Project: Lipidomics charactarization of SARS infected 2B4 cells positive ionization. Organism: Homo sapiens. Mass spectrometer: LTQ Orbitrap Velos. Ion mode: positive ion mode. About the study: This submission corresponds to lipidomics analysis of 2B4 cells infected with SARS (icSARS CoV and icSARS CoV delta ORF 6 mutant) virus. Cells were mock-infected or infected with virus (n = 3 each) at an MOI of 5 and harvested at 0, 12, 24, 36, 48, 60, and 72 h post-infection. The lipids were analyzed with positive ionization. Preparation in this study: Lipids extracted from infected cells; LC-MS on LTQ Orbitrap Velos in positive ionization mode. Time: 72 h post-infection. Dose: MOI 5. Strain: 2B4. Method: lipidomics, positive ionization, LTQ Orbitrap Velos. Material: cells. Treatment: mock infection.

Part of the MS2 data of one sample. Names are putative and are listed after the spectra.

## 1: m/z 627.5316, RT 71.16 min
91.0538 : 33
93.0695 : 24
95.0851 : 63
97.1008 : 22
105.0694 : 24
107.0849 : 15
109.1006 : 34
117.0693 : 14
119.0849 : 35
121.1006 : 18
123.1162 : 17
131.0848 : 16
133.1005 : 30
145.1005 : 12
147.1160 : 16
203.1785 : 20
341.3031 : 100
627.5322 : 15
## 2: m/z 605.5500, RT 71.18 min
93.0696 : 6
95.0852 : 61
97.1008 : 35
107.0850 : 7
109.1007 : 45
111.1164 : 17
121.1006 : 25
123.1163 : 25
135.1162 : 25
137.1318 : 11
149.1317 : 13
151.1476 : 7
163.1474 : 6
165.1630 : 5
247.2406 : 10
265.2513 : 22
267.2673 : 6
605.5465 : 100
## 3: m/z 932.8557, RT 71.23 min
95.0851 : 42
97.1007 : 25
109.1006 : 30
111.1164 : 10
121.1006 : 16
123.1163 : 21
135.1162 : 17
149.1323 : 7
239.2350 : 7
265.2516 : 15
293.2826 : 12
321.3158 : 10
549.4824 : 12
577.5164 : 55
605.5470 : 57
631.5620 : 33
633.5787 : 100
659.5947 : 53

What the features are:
1 (627.5316): Ion C41H71O4+, likely [M+H-H2O]+ of C41H72O5; structure open.
Peak assignments: 627.5322 C41H71O4+ precursor; 341.3031 C21H41O3+; 203.1785 C15H23+; 147.1160 C11H15+; 145.1005 C11H13+; 133.1005 C10H13+; 131.0848 C10H11+; 123.1162 C9H15+; 121.1006 C9H13+; 119.0849 C9H11+; 117.0693 C9H9+; 109.1006 C8H13+; 107.0849 C8H11+; 105.0694 C8H9+; 97.1008 C7H13+; 95.0851 C7H11+; 93.0695 C7H9+; 91.0538 C7H7+
2 (605.5500): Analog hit: DG 34:1 | [M+H-H2O]+ | delta +28.0313 | +C2H4. Ion formula C39H73O4+. The link is tentative. Co-elutes with 3, which gives this ion as a fragment: possibly formed in the source.
Peak assignments: 605.5465 C39H73O4+ precursor; 267.2673 C18H35O+; 265.2513 C18H33O+; 247.2406 C18H31+; 165.1630 C12H21+; 163.1474 C12H19+; 151.1476 C11H19+; 149.1317 C11H17+; 137.1318 C10H17+; 135.1162 C10H15+; 123.1163 C9H15+; 121.1006 C9H13+; 111.1164 C8H15+; 109.1007 C8H13+; 107.0850 C8H11+; 97.1008 C7H13+; 95.0852 C7H11+; 93.0696 C7H9+
3 (932.8557): Lipid: TG 56:2 (C59H110O6, [M+NH4]+). Sum composition; the individual chains are not resolved.
Peak assignments: 659.5947 C43H79O4+; 633.5787 C41H77O4+; 631.5620 C41H75O4+; 605.5470 C39H73O4+; 577.5164 C37H69O4+; 293.2826 C20H37O+; 265.2516 C18H33O+; 239.2350 C16H31O+; 149.1323 C11H17+; 135.1162 C10H15+; 123.1163 C9H15+; 121.1006 C9H13+; 111.1164 C8H15+; 109.1006 C8H13+; 97.1007 C7H13+; 95.0851 C7H11+
